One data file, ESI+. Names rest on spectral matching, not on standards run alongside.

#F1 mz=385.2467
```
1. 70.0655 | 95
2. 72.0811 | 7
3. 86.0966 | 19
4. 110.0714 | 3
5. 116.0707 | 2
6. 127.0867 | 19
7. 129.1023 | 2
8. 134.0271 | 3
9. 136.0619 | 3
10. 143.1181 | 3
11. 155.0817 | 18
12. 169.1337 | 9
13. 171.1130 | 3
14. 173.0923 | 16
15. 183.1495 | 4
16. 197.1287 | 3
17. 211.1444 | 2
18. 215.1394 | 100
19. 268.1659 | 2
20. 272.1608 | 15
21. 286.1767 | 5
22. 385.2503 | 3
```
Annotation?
Ion C18H33N4O5+, likely [M+H]+ of C18H32N4O5; structure open. Confidence 0.97. tR 72 s.
Peaks:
m/z 70.0655 C4H8N+
m/z 72.0811 C4H10N+
m/z 86.0966 C5H12N+
m/z 127.0867 C6H11N2O+
m/z 155.0817 C7H11N2O2+
m/z 169.1337 C9H17N2O+
m/z 173.0923 C7H13N2O3+
m/z 183.1495 C10H19N2O+
m/z 215.1394 C10H19N2O3+
m/z 272.1608 C12H22N3O4+
m/z 286.1767 C13H24N3O4+ (C5H9NO lost)
Chance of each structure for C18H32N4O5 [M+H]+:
CC(C)CC(N)C(=O)NCC(=O)N1CCCC1C(=O)NC(C(=O)O)C(C)C (in silico) 11%
CCC(C)C(N)C(=O)NCC(=O)N1CCCC1C(=O)NC(C(=O)O)C(C)C (in silico) 9%
other 80%

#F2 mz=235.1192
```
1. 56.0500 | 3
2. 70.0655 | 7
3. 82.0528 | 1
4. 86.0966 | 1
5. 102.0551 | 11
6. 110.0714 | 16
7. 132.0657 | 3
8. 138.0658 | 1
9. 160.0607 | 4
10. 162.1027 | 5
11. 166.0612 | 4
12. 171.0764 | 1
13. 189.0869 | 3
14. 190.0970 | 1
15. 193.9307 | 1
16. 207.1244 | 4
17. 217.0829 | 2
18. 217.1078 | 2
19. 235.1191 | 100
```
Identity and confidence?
Formula C11H14N4O2, ion [M+H]+. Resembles Cyclo(his-pro) (O=C1NC(Cc2cnc[nH]2)C(=O)N2CCCC12) but not peak for peak; possibly an isomer. tR 81 s.
Peaks:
m/z 70.0655 C4H8N+
m/z 110.0714 C5H8N3+
m/z 138.0658 C6H8N3O+ (C5H7NO lost)
m/z 162.1027 C9H12N3+ (C2H3NO2 lost)
m/z 166.0612 C7H8N3O2+ (C4H7N lost)
m/z 190.0970 C10H12N3O+ (CH3NO lost)
m/z 207.1244 C10H15N4O+ (CO lost)
m/z 217.1078 C11H13N4O+ (H2O lost)
m/z 235.1191 C11H15N4O2+ precursor

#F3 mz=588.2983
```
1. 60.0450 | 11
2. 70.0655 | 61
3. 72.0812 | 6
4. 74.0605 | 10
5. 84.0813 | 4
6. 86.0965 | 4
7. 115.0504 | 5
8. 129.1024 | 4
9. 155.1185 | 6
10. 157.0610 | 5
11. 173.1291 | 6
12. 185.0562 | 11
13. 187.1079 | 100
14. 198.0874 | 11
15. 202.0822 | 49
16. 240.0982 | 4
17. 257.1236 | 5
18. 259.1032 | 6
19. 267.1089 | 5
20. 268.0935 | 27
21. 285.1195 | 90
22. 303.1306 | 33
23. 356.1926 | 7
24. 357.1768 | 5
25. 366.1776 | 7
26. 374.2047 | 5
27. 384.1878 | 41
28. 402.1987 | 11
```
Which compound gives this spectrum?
Ion C24H42N7O10+, likely [M+H]+ of C24H41N7O10; structure open. Confidence 0.98. tR 99 s.
Peaks:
m/z 60.0450 C2H6NO+
m/z 70.0655 C4H8N+
m/z 72.0812 C4H10N+
m/z 74.0605 C3H8NO+
m/z 86.0965 C5H12N+
m/z 115.0504 C4H7N2O2+
m/z 129.1024 C6H13N2O+
m/z 155.1185 C8H15N2O+
m/z 157.0610 C6H9N2O3+
m/z 173.1291 C8H17N2O2+
m/z 185.0562 C7H9N2O4+
m/z 187.1079 C8H15N2O3+
m/z 198.0874 C8H12N3O3+
m/z 202.0822 C7H12N3O4+
m/z 240.0982 C10H14N3O4+
m/z 303.1306 C11H19N4O6+
m/z 374.2047 C15H28N5O6+
m/z 402.1987 C16H28N5O7+

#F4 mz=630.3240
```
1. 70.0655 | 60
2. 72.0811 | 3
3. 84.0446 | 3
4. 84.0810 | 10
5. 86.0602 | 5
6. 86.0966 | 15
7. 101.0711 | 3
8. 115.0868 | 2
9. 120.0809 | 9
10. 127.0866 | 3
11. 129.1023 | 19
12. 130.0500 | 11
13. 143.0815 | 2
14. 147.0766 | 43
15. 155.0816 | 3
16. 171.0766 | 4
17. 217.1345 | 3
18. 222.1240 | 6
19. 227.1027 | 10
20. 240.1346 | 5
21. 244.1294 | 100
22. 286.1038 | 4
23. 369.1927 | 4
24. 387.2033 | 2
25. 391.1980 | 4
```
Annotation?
Ion C30H44N7O8+, likely [M+H]+ of C30H43N7O8; structure open. Confidence 0.98. tR 72 s.
Peaks:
m/z 70.0655 C4H8N+
m/z 84.0810 C5H10N+
m/z 86.0602 C4H8NO+
m/z 86.0966 C5H12N+
m/z 120.0809 C8H10N+
m/z 129.1023 C6H13N2O+
m/z 130.0500 C5H8NO3+
m/z 147.0766 C5H11N2O3+
m/z 222.1240 C11H16N3O2+
m/z 227.1027 C10H15N2O4+
m/z 240.1346 C11H18N3O3+
m/z 244.1294 C10H18N3O4+
m/z 391.1980 C19H27N4O5+
Chance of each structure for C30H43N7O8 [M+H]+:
NCCCCC(NC(=O)C1CCC(=O)N1)C(=O)NC(Cc1ccccc1)C(=O)N1CCCC1C(=O)NC(CCC(N)=O)C(=O)O (in silico) 23%
other 77%

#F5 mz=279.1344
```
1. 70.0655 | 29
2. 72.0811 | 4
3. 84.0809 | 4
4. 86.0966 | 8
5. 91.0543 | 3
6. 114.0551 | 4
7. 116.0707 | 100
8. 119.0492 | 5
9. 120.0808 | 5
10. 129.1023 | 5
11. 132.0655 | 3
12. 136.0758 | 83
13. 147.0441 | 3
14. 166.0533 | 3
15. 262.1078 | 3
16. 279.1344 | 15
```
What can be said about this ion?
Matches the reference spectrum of tyrosyl-proline. Formula C14H18N2O4, ion [M+H]+, structure NC(Cc1ccc(O)cc1)C(=O)N1CCCC1C(=O)O. tR 70 s.
Peaks:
m/z 70.0655 C4H8N+ pyrrolinium (proline/pyrrolidine immonium)
m/z 72.0811 C4H10N+
m/z 84.0809 C5H10N+
m/z 86.0966 C5H12N+
m/z 91.0543 C7H7+ benzyl/tropylium
m/z 114.0551 C5H8NO2+ (piece *N1CCCC1C(=O)O)
m/z 116.0707 C5H10NO2+ (piece *N1CCCC1C(=O)O)
m/z 119.0492 C8H7O+
m/z 120.0808 C8H10N+ phenylalanine immonium
m/z 136.0758 C8H10NO+ tyrosine immonium
m/z 147.0441 C9H7O2+
m/z 262.1078 C14H16NO4+ (NH3 lost)
m/z 279.1344 C14H19N2O4+ precursor

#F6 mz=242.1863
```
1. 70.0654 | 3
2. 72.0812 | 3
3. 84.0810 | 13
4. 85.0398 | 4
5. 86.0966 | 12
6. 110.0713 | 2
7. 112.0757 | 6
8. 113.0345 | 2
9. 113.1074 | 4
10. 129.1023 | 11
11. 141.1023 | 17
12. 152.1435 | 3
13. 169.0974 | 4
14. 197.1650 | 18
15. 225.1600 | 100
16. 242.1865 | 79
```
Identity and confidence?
Ion C12H24N3O2+, likely [M+H]+ of C12H23N3O2; structure open. Confidence 0.74. tR 93 s.
Peaks:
m/z 84.0810 C5H10N+
m/z 85.0398 C3H5N2O+
m/z 86.0966 C5H12N+
m/z 112.0757 C6H10NO+
m/z 113.1074 C6H13N2+
m/z 129.1023 C6H13N2O+
m/z 141.1023 C7H13N2O+
m/z 197.1650 C11H21N2O+ (CH3NO lost)
m/z 225.1600 C12H21N2O2+ (NH3 lost)
m/z 242.1865 C12H24N3O2+ precursor
Chance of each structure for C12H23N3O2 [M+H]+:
3-(4-aminobutyl)-6-(2-methylpropyl)piperazine-2,5-dione, CC(C)CC1NC(=O)C(CCCCN)NC1=O 40%
3-(4-aminobutyl)-6-[(2S)-butan-2-yl]piperazine-2,5-dione, CCC(C)C1NC(=O)C(CCCCN)NC1=O (in silico) 10%
other 50%

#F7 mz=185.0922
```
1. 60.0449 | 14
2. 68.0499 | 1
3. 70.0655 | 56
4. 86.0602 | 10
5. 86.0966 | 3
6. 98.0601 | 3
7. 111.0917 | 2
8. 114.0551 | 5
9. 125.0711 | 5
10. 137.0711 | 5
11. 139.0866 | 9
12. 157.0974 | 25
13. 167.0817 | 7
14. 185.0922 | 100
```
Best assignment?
The ion is C8H13N2O3+. Confidence 1.00. tR 94 s.
Peaks:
m/z 60.0449 C2H6NO+
m/z 70.0655 C4H8N+
m/z 86.0602 C4H8NO+ (C4H5NO2 lost)
m/z 86.0966 C5H12N+ (C3HNO3 lost)
m/z 98.0601 C5H8NO+ (C3H5NO2 lost)
m/z 114.0551 C5H8NO2+ (C3H5NO lost)
m/z 125.0711 C6H9N2O+ (C2H4O2 lost)
m/z 137.0711 C7H9N2O+ (CH4O2 lost)
m/z 139.0866 C7H11N2O+ (CH2O2 lost)
m/z 157.0974 C7H13N2O2+ (CO lost)
m/z 167.0817 C8H11N2O2+ (H2O lost)
m/z 185.0922 C8H13N2O3+ precursor
Chance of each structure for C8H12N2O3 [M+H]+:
S,R,R-cyclo(Ala, OHPro), CC1N=C(O)C2CC(O)CN2C1=O 23%
O=C1NC(CO)C(=O)N2CCCC12 4%
other 73%

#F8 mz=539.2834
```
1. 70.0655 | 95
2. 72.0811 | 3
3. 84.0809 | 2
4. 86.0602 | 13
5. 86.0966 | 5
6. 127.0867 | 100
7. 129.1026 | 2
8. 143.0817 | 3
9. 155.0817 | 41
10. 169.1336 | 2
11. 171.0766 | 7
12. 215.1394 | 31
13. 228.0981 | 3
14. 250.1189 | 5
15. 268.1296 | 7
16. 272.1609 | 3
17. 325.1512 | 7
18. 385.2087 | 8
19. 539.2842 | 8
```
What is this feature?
Ion C24H39N6O8+, likely [M+H]+ of C24H38N6O8; structure open. Confidence 0.99. tR 73 s.
Peaks:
m/z 70.0655 C4H8N+
m/z 86.0602 C4H8NO+
m/z 86.0966 C5H12N+
m/z 127.0867 C6H11N2O+
m/z 155.0817 C7H11N2O2+
m/z 171.0766 C7H11N2O3+
m/z 215.1394 C10H19N2O3+
m/z 250.1189 C12H16N3O3+
m/z 268.1296 C12H18N3O4+
m/z 325.1512 C14H21N4O5+
m/z 385.2087 C17H29N4O6+
m/z 539.2842 C24H39N6O8+ precursor
Chance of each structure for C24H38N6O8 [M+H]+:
CC(C)C(NC(=O)C1CCCN1C(=O)CNC(=O)C1CC(O)CN1C(=O)C1CCCN1C(=O)CN)C(=O)O (in silico) 15%
other 85%

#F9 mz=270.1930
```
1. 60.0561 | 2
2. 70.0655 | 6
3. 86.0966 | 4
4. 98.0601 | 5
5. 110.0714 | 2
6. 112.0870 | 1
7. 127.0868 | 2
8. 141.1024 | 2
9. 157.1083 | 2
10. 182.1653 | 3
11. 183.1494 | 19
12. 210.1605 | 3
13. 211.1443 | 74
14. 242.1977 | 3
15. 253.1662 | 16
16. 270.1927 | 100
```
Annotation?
Ion C12H24N5O2+, likely [M+H]+ of C12H23N5O2; structure open. Confidence 0.96. tR 105 s.
Peaks:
m/z 70.0655 C4H8N+
m/z 86.0966 C5H12N+
m/z 98.0601 C5H8NO+
m/z 183.1494 C10H19N2O+ (C2H5N3O lost)
m/z 210.1605 C11H20N3O+ (CH4N2O lost)
m/z 211.1443 C11H19N2O2+ (CH5N3 lost)
m/z 253.1662 C12H21N4O2+ (NH3 lost)
m/z 270.1927 C12H24N5O2+ precursor
Chance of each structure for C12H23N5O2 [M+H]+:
cyclo(L-Leu-Arg), CC(C)CC1NC(=O)C(CCCNC(=N)N)NC1=O 44%
CCC(C)C1NC(=O)C(CCCNC(=N)N)NC1=O (in silico) 7%
other 49%

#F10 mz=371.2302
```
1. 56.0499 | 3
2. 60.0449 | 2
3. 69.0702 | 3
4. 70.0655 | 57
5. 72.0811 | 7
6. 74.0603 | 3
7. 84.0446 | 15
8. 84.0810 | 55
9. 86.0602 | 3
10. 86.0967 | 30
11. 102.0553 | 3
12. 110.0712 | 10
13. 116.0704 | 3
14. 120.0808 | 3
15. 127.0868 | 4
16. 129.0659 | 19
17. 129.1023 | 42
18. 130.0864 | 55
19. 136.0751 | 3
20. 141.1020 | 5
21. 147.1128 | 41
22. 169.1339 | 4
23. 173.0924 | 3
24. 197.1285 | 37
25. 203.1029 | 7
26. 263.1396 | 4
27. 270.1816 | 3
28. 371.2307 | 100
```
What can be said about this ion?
The ion is C17H31N4O5+. Likely class: Polypeptides. Confidence 1.00. tR 101 s.
Peaks:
m/z 56.0499 C3H6N+
m/z 60.0449 C2H6NO+
m/z 69.0702 C5H9+
m/z 70.0655 C4H8N+
m/z 72.0811 C4H10N+
m/z 74.0603 C3H8NO+
m/z 84.0446 C4H6NO+
m/z 84.0810 C5H10N+
m/z 86.0602 C4H8NO+
m/z 86.0967 C5H12N+
m/z 102.0553 C4H8NO2+
m/z 110.0712 C5H8N3+
m/z 116.0704 C5H10NO2+
m/z 120.0808 C8H10N+
m/z 127.0868 C6H11N2O+
m/z 129.0659 C5H9N2O2+
m/z 129.1023 C6H13N2O+
m/z 130.0864 C6H12NO2+
m/z 136.0751 C8H10NO+
m/z 141.1020 C7H13N2O+
m/z 147.1128 C6H15N2O2+
m/z 169.1339 C9H17N2O+
m/z 173.0924 C7H13N2O3+
m/z 197.1285 C10H17N2O2+
m/z 203.1029 C8H15N2O4+
m/z 263.1396 C14H19N2O3+
m/z 270.1816 C13H24N3O3+
m/z 371.2307 C17H31N4O5+ precursor
Chance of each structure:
Pyroglutamylisoleucyllysine, CCC(C)C(NC(=O)C1CCC(=O)N1)C(=O)NC(CCCCN)C(=O)O as [M+H]+ 21%
PyroGlu-Leu-Lys, CC(C)CC(NC(=O)C1CCC(=O)N1)C(=O)NC(CCCCN)C(=O)O as [M+H]+ 7%
glutamylisoleucyllysine, CCC(C)C(NC(=O)C(N)CCC(=O)O)C(=O)NC(CCCCN)C(=O)O as [M+H-H2O]+ 4%
glutamylleucyllysine, CC(C)CC(NC(=O)C(N)CCC(=O)O)C(=O)NC(CCCCN)C(=O)O as [M+H-H2O]+ 4%
other 64%

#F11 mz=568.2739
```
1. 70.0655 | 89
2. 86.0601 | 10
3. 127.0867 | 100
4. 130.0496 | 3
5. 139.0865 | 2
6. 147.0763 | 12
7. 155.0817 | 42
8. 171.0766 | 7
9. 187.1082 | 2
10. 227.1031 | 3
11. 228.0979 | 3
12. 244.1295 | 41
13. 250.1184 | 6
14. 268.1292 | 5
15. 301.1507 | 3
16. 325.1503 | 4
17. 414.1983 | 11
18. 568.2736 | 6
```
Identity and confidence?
Ion C24H38N7O9+, likely [M+H]+ of C24H37N7O9; structure open. Likely class: Polypeptides. Confidence 0.97. tR 88 s.
Peaks:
m/z 70.0655 C4H8N+
m/z 86.0601 C4H8NO+
m/z 127.0867 C6H11N2O+
m/z 147.0763 C5H11N2O3+
m/z 155.0817 C7H11N2O2+
m/z 171.0766 C7H11N2O3+
m/z 244.1295 C10H18N3O4+
m/z 250.1184 C12H16N3O3+
m/z 268.1292 C12H18N3O4+
m/z 414.1983 C17H28N5O7+
m/z 568.2736 C24H38N7O9+ precursor
Chance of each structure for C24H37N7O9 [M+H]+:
CC(NC(=O)C1CCCN1C(=O)CNC(=O)C1CC(O)CN1C(=O)C1CCCN1C(=O)CN)C(=O)NCC(=O)O (in silico) 18%
other 82%

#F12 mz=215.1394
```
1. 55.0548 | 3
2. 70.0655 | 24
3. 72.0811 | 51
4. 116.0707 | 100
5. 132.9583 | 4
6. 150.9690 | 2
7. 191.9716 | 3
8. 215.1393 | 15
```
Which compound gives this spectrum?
Putatively Valylproline (C10H18N2O3, [M+H]+): CC(C)C(N)C(=O)N1CCCC1C(=O)O Stereochemistry is not determined. tR 88 s.
Peaks:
m/z 55.0548 C4H7+
m/z 70.0655 C4H8N+ pyrrolinium (proline/pyrrolidine immonium)
m/z 72.0811 C4H10N+ valine immonium
m/z 116.0707 C5H10NO2+ (piece *N1CCCC1C(=O)O)
m/z 215.1393 C10H19N2O3+ precursor

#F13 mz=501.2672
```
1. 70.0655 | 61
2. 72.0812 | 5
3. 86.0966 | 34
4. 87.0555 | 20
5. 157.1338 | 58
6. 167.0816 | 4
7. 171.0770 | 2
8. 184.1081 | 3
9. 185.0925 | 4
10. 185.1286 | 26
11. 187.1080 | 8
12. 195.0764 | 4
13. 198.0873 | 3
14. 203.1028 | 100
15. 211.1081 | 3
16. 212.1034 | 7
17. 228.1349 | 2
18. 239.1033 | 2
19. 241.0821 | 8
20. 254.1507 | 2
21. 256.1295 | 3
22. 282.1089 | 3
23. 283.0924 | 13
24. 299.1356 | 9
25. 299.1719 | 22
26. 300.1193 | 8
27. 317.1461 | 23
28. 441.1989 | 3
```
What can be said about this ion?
Ion C21H37N6O8+, likely [M+H]+ of C21H36N6O8; structure open. Confidence 1.00. tR 95 s.
Peaks:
m/z 70.0655 C4H8N+
m/z 72.0812 C4H10N+
m/z 86.0966 C5H12N+
m/z 87.0555 C3H7N2O+
m/z 157.1338 C8H17N2O+
m/z 185.0925 C8H13N2O3+
m/z 185.1286 C9H17N2O2+
m/z 187.1080 C8H15N2O3+
m/z 195.0764 C9H11N2O3+
m/z 203.1028 C8H15N2O4+
m/z 212.1034 C9H14N3O3+
m/z 241.0821 C10H13N2O5+
m/z 283.0924 C12H15N2O6+
m/z 299.1356 C12H19N4O5+
m/z 299.1719 C13H23N4O4+
m/z 300.1193 C12H18N3O6+
m/z 317.1461 C12H21N4O6+
Chance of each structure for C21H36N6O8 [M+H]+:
CC(C)CC(NC(=O)C(C)N)C(=O)NC(CC(N)=O)C(=O)N1CCCC1C(=O)NC(CO)C(=O)O (in silico) 16%
CC(C)CC(NC(=O)C(C)N)C(=O)NC(CC(N)=O)C(=O)NC(CO)C(=O)N1CCCC1C(=O)O 3%
other 81%

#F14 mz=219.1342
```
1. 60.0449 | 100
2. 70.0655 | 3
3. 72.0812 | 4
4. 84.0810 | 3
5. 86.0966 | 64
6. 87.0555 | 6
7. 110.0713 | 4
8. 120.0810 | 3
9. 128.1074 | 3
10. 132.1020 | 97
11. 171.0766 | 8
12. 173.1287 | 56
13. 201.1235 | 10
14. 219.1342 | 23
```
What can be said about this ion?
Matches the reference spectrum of Serylleucine. Formula C9H18N2O4, ion [M+H]+, structure CC(C)CC(NC(=O)C(N)CO)C(=O)O. Alternative with the same formula: Ser-Ile (CCC(C)C(NC(=O)C(N)CO)C(=O)O). tR 94 s.
Peaks:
m/z 60.0449 C2H6NO+
m/z 70.0655 C4H8N+
m/z 72.0812 C4H10N+
m/z 86.0966 C5H12N+
m/z 87.0555 C3H7N2O+
m/z 128.1074 C7H14NO+ (C2H5NO3 lost)
m/z 132.1020 C6H14NO2+ (C3H5NO2 lost)
m/z 173.1287 C8H17N2O2+ (CH2O2 lost)
m/z 201.1235 C9H17N2O3+ (H2O lost)
m/z 219.1342 C9H19N2O4+ precursor

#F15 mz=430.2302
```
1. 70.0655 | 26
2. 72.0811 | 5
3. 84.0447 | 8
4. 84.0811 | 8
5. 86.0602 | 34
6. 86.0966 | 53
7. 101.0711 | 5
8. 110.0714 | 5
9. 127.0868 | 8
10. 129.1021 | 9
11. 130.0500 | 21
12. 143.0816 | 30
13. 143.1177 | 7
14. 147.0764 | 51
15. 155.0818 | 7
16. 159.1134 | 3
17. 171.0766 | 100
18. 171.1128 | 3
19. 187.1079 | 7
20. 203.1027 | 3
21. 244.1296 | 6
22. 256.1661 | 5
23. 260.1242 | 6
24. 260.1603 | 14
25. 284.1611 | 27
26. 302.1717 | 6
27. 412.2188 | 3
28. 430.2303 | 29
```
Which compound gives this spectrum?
Ion C18H32N5O7+, likely [M+H]+ of C18H31N5O7; structure open. Confidence 1.00. tR 97 s.
Peaks:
m/z 70.0655 C4H8N+
m/z 72.0811 C4H10N+
m/z 84.0447 C4H6NO+
m/z 84.0811 C5H10N+
m/z 86.0602 C4H8NO+
m/z 86.0966 C5H12N+
m/z 101.0711 C4H9N2O+
m/z 110.0714 C5H8N3+
m/z 127.0868 C6H11N2O+
m/z 129.1021 C6H13N2O+
m/z 130.0500 C5H8NO3+
m/z 143.0816 C6H11N2O2+
m/z 143.1177 C7H15N2O+
m/z 147.0764 C5H11N2O3+
m/z 155.0818 C7H11N2O2+
m/z 171.0766 C7H11N2O3+
m/z 187.1079 C8H15N2O3+
m/z 244.1296 C10H18N3O4+
m/z 256.1661 C12H22N3O3+
m/z 260.1242 C10H18N3O5+
m/z 260.1603 C11H22N3O4+
m/z 284.1611 C13H22N3O4+
m/z 302.1717 C13H24N3O5+
m/z 430.2303 C18H32N5O7+ precursor

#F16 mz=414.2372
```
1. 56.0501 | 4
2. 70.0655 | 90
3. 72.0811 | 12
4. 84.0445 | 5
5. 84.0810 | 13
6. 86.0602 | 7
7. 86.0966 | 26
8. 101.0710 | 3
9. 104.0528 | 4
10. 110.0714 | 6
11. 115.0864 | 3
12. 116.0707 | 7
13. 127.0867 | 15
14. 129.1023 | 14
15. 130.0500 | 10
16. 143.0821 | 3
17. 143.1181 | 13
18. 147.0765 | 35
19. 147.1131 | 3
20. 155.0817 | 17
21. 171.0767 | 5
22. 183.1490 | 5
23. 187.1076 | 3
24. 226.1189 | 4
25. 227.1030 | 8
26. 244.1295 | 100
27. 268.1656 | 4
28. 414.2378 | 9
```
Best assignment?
Ion C18H32N5O6+, likely [M+H]+ of C18H31N5O6; structure open. Confidence 0.96. tR 74 s.
Peaks:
m/z 70.0655 C4H8N+
m/z 72.0811 C4H10N+
m/z 84.0445 C4H6NO+
m/z 84.0810 C5H10N+
m/z 86.0602 C4H8NO+
m/z 86.0966 C5H12N+
m/z 110.0714 C5H8N3+
m/z 116.0707 C5H10NO2+
m/z 127.0867 C6H11N2O+
m/z 129.1023 C6H13N2O+
m/z 130.0500 C5H8NO3+
m/z 143.1181 C7H15N2O+
m/z 147.0765 C5H11N2O3+
m/z 155.0817 C7H11N2O2+
m/z 171.0767 C7H11N2O3+
m/z 183.1490 C10H19N2O+
m/z 227.1030 C10H15N2O4+
m/z 244.1295 C10H18N3O4+
m/z 414.2378 C18H32N5O6+ precursor
Chance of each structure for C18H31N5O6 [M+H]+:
CC(C)CC(NC(=O)CN)C(=O)N1CCCC1C(=O)NC(CCC(N)=O)C(=O)O (in silico) 6%
CCC(C)C(NC(=O)CN)C(=O)N1CCCC1C(=O)NC(CCC(N)=O)C(=O)O (in silico) 5%
other 89%

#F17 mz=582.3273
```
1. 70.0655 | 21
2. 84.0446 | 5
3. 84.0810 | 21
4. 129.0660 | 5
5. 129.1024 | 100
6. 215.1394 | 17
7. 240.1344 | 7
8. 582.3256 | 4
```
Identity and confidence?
The ion is C26H44N7O8+. Confidence 0.93. tR 100 s.
Peaks:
m/z 70.0655 C4H8N+
m/z 84.0446 C4H6NO+
m/z 84.0810 C5H10N+
m/z 129.0660 C5H9N2O2+
m/z 129.1024 C6H13N2O+
m/z 215.1394 C10H19N2O3+
m/z 240.1344 C11H18N3O3+
m/z 582.3256 C26H44N7O8+ precursor

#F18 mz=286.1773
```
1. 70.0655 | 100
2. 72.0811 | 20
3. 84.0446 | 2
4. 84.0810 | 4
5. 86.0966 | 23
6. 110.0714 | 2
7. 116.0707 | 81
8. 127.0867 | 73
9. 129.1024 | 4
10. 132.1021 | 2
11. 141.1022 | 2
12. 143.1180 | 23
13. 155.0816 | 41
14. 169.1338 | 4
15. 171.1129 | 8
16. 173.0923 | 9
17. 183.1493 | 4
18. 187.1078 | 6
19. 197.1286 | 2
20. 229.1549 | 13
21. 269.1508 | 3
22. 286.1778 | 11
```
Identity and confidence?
Ion C13H24N3O4+, likely [M+H]+ of C13H23N3O4; structure open. Confidence 0.97. tR 72 s.
Peaks:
m/z 70.0655 C4H8N+
m/z 72.0811 C4H10N+
m/z 84.0810 C5H10N+
m/z 86.0966 C5H12N+
m/z 116.0707 C5H10NO2+
m/z 127.0867 C6H11N2O+
m/z 129.1024 C6H13N2O+
m/z 143.1180 C7H15N2O+
m/z 155.0816 C7H11N2O2+
m/z 169.1338 C9H17N2O+
m/z 171.1129 C8H15N2O2+
m/z 173.0923 C7H13N2O3+
m/z 183.1493 C10H19N2O+
m/z 187.1078 C8H15N2O3+ (C5H9NO lost)
m/z 229.1549 C11H21N2O3+ (C2H3NO lost)
m/z 286.1778 C13H24N3O4+ precursor
Chance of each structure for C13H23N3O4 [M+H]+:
Gly-Pro-Ile, CCC(C)C(NC(=O)C1CCCN1C(=O)CN)C(=O)O 15%
Gly-Pro-Leu, CC(C)CC(NC(=O)C1CCCN1C(=O)CN)C(=O)O 10%
other 75%

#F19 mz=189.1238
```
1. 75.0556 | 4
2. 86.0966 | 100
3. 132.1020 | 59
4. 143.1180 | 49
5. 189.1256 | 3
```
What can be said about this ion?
Ion C8H17N2O3+, likely [M+H]+ of C8H16N2O3; structure open. Confidence 0.98. tR 95 s.
Peaks:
m/z 86.0966 C5H12N+
m/z 132.1020 C6H14NO2+ (C2H3NO lost)
m/z 143.1180 C7H15N2O+ (CH2O2 lost)
m/z 189.1256 C8H17N2O3+ precursor
Chance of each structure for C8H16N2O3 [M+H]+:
Gly-Ile, CCC(C)C(NC(=O)CN)C(=O)O 16%
Gly-Leu, CC(C)CC(NC(=O)CN)C(=O)O 12%
other 72%

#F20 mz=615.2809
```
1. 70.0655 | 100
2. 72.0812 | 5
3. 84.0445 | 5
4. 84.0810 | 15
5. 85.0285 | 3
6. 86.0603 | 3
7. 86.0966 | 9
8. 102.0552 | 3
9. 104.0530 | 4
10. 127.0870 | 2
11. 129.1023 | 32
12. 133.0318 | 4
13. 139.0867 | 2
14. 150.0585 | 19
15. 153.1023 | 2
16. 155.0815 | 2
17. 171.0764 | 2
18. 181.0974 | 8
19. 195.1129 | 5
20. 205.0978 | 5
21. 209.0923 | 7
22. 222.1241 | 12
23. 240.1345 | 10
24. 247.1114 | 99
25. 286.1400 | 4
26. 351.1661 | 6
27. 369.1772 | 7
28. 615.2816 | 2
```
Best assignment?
Ion C26H43N6O9S+, likely [M+H]+ of C26H42N6O9S; structure open. Confidence 0.97. tR 73 s.
Peaks:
m/z 70.0655 C4H8N+
m/z 72.0812 C4H10N+
m/z 84.0445 C4H6NO+
m/z 84.0810 C5H10N+
m/z 86.0966 C5H12N+
m/z 129.1023 C6H13N2O+
m/z 150.0585 C5H12NO2S+
m/z 181.0974 C9H13N2O2+
m/z 195.1129 C10H15N2O2+
m/z 205.0978 C11H13N2O2+
m/z 209.0923 C10H13N2O3+
m/z 222.1241 C11H16N3O2+
m/z 240.1345 C11H18N3O3+
m/z 369.1772 C16H25N4O6+
m/z 615.2816 C26H43N6O9S+ precursor
Chance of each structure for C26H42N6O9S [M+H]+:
CSCCC(NC(=O)C1CCCN1C(=O)C(CCC(=O)O)NC(=O)C(CCCCN)NC(=O)C1CCC(=O)N1)C(=O)O (in silico) 21%
other 79%

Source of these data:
Species: Bacteroides thetaiotaomicron
Mass spectrometer: Q Exactive
Sample metadata: medium: PSB; method: C18 reverse phase, positive mode, Q Exactive; extract: C18 SPE, methanol-water (1:1); treatment: Mayonnaise extract; strain: VPI-5482; time: 0 h
Study: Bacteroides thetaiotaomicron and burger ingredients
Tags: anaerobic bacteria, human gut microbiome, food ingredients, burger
